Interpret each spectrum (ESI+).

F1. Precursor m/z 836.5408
MAIN PEAKS [10-100%]: m/z 184.073, 651.520, 651.560, 652.547 [C39H74NO6+]
OTHER PEAKS [0-10%]: m/z 81.069 [C6H9+], 146.982, 284.003, 341.303 [C21H41O3+], 537.484 [C34H65O4+], 575.514, 648.565, 654.569
Call: Likely formula C46H78NO10P ([M+H]+, ion C46H79NO10P+). Likely class: Glycerophospholipids. (p = 0.98). tR 8.9 min.

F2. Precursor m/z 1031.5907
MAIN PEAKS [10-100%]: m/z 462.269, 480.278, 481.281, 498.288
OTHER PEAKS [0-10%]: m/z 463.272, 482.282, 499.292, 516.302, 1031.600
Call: Ion formula C52H91N2O14S2+; adduct and structure open. Likely class: Steroids and steroid derivatives. (p = 1.00). tR 4.3 min.
Ranked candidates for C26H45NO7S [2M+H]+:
- taurohyocholic acid, CC(CCC(=O)NCCS(=O)(=O)O)C1CCC2C3C(O)C(O)C4CC(O)CCC4(C)C3CCC12C 30%
- none of these 70%

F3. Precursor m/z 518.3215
MAIN PEAKS [10-100%]: m/z 104.108, 146.981 [C2H5NaO4P+], 184.073, 313.276 [C22H35N+•], 314.283, 459.252
OTHER PEAKS [0-10%]: m/z 113.137, 124.998, 147.982, 164.992 [C2H7NaO5P+], 228.979, 240.101, 257.246 [C16H33O2+], 518.320 [C24H50NNaO7P+ (precursor)]
Call: Ion formula C24H50NNaO7P+; adduct and structure open. Likely class: Glycerophospholipids. (p = 1.00). tR 6.6 min.

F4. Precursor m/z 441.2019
MAIN PEAKS [10-100%]: m/z 145.028 [C9H5O2+], 177.053 [C10H9O3+], 178.059
OTHER PEAKS [0-10%]: m/z 117.032 [C8H5O+], 146.031, 149.058 [C9H9O2+], 248.130, 265.152
Call: Level 3: C24H28N2O6 | [M+H]+ | Diferuloyl putrescine or isomer | C(CCNC(=O)C=Cc1ccc(O)c(OC)c1)CNC(=O)C=Cc1ccc(O)c(OC)c1. Compound class: Benzenoids / Phenols. tR 4.4 min.

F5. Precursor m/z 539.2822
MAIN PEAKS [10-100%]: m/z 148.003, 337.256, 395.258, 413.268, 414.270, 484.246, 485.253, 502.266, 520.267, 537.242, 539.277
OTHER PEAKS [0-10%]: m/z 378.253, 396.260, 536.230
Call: Unknown. tR 4.6 min.

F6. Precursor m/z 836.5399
MAIN PEAKS [10-100%]: m/z 95.085 [C7H11+], 184.073, 185.072, 651.528, 652.532, 653.564, 655.559
OTHER PEAKS [0-10%]: m/z 117.066, 125.002, 165.163 [C12H21+], 283.948, 284.007, 287.185 [C15H27O5+], 341.321 [C25H41+]
Call: Likely formula C46H78NO10P ([M+H]+, ion C46H79NO10P+). Likely class: Glycerophospholipids. (p = 0.92). tR 9.5 min.

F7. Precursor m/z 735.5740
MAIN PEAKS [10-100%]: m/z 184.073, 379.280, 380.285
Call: Ion formula C42H80NaO8+; adduct and structure open. (p = 0.95). tR 8.2 min.

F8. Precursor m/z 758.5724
MAIN PEAKS [10-100%]: m/z 86.097 [C5H12N+], 159.085, 184.074, 211.143
OTHER PEAKS [0-10%]: m/z 84.085, 102.055 [C4H8NO2+], 104.108 [C5H14NO+], 129.097, 136.074, 144.079 [C10H10N+], 183.151, 284.161 [C11H27NO5P+], 301.126, 362.169 [C16H29NO6P+]
Call: Fragments are those of a phosphatidylcholine. Mass fits PC 34:2, C42H80NO8P, as [M+H]+. tR 6.2 min.

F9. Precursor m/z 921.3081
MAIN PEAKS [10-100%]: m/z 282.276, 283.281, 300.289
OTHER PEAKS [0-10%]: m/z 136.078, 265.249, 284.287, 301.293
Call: Not annotated. tR 6.6 min.

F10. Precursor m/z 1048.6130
MAIN PEAKS [10-100%]: m/z 480.277, 481.282, 498.283, 514.286, 515.287, 516.294, 517.310, 518.299, 532.286, 533.322, 538.276, 1031.592 [C52H91N2O14S2+ loss of NH3], 1032.586 [C51H90N3O14S2+ loss of CH4], 1033.592 [C51H91N3O14S2+•]
Call: Ion formula C52H94N3O14S2+; adduct and structure open. Another ion of the same compound would help confirm this. (p = 0.95). tR 4.3 min.

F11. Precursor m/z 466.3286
MAIN PEAKS [10-100%]: m/z 294.316 [C20H40N+], 295.320, 312.326 [C20H42NO+]
OTHER PEAKS [0-10%]: m/z 84.083, 98.983 [H4O4P+], 155.008, 162.136, 294.278 [C19H36NO+], 296.329, 313.316
Call: Likely formula C23H48NO6P ([M+H]+, ion C23H49NO6P+). Likely class: Glycerophospholipids. (p = 0.95). tR 7.4 min.
Ranked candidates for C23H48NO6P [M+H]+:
- CCCCCCCCC=CCCCCCCCCNCCOP(=O)(O)OCC(O)CO (in silico) 9%
- none of these 91%

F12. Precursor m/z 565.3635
MAIN PEAKS [10-100%]: m/z 565.365 [C29H54N2NaO5S+ (precursor)]
OTHER PEAKS [0-10%]: m/z 301.128, 320.112, 418.237 [C22H37NNaO3S+], 435.297, 436.303, 464.293, 492.311
Call: Likely formula C29H54N2O5S ([M+Na]+, ion C29H54N2NaO5S+). Another ion of the same compound would help confirm this. (p = 0.90). tR 8.5 min.

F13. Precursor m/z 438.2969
MAIN PEAKS [10-100%]: m/z 266.283 [C18H36N+], 267.284, 284.294 [C18H38NO+]
OTHER PEAKS [0-10%]: m/z 84.078, 98.984 [H4O4P+], 155.008, 364.264
Call: Likely formula C21H44NO6P ([M+H]+, ion C21H45NO6P+). Likely class: Glycerophospholipids. (p = 0.98). tR 6.8 min.

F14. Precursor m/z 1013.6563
MAIN PEAKS [10-100%]: m/z 104.106 [C5H14NO+], 459.243, 518.319, 519.322, 1013.650 [C48H100N2NaO14P2+ (precursor)]
OTHER PEAKS [0-10%]: m/z 496.338, 497.344, 510.359, 520.330
Call: Ion formula C48H100N2NaO14P2+; adduct and structure open. Likely class: Glycerophospholipids. (p = 0.99). tR 6.7 min.

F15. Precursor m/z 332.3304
MAIN PEAKS [10-100%]: m/z 91.054 [C7H7+], 92.057, 240.267 [C16H34N+ loss of C7H8]
OTHER PEAKS [0-10%]: m/z 95.042, 241.270
Call: Benzyl-dimethyl-tetradecylammonium, CCCCCCCCCCCCCC[N+](C)(C)Cc1ccccc1 or a close isomer (C23H42N, [M]+). Likely class: Benzene and substituted derivatives. (p = 0.95). tR 7.9 min.
Ranked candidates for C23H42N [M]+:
- Benzyl-dimethyl-tetradecylammonium, CCCCCCCCCCCCCC[N+](C)(C)Cc1ccccc1 48%
- none of these 52%

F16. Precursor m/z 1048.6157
MAIN PEAKS [10-100%]: m/z 462.266, 463.272, 480.279, 481.284, 482.277, 498.289, 499.294, 516.300, 517.300, 533.322, 538.273, 1031.591 [C52H91N2O14S2+ loss of NH3], 1032.604
OTHER PEAKS [0-10%]: m/z 464.276
Call: Ion formula C52H94N3O14S2+; adduct and structure open. Another ion of the same compound would help confirm this. (p = 0.94). tR 4.6 min.

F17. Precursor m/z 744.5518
MAIN PEAKS [10-100%]: m/z 184.072, 186.077, 601.513 [C39H69O4+], 602.517, 603.530 [C39H71O4+]
OTHER PEAKS [0-10%]: m/z 109.102, 135.118, 151.151, 183.938, 204.087 [C8H14NO5+], 457.200, 575.498 [C37H67O4+], 682.494, 742.528
Call: Ion formula C41H79NO8P+; adduct and structure open. Likely class: Glycerophospholipids. (p = 0.99). tR 8.6 min.

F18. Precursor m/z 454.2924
MAIN PEAKS [10-100%]: m/z 98.985, 282.277 [C18H36NO+], 313.273 [C19H37O3+], 314.276
OTHER PEAKS [0-10%]: m/z 155.010 [C3H8O5P+], 216.063 [C5H15NO6P+], 239.237, 313.228
Call: lysophosphatidylethanolamine; LPE 16:0; C21H44NO7P; [M+H]+. tR 6.6 min.

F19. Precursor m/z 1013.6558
MAIN PEAKS [10-100%]: m/z 104.107 [C5H14NO+], 184.072, 459.250, 496.341, 518.322, 519.321, 522.356
OTHER PEAKS [0-10%]: m/z 105.111, 159.085, 498.369, 510.353, 520.319, 945.231, 1013.669
Call: Ion formula C48H100N2NaO14P2+; adduct and structure open. Likely class: Glycerophospholipids. (p = 0.96). tR 6.7 min.

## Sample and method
Organism or sample type: Mus musculus
Acquired on: maXis
Study design: Antibiotic-treated mice were gavaged with individual bile acids (glycocholic, taurocholic, tyrosocholic, or a phenylalanocholic/leucocholic/tyrosocholic mix) or vehicle. Tissues and blood from many body sites were profiled by LC-MS to map bile acid distribution.
Sample: extract: methanol-water (7:3); treatment: gavage of Tyrosocholic acid; health: healthy; background: antibiotic treated (ampicillin, vancomycin, neomycin, metronidazole); material: esophagus; method: C18 reverse phase, ESI positive, maXis Impact HD
Data set: Antibiotic Mice All Tissue
MassIVE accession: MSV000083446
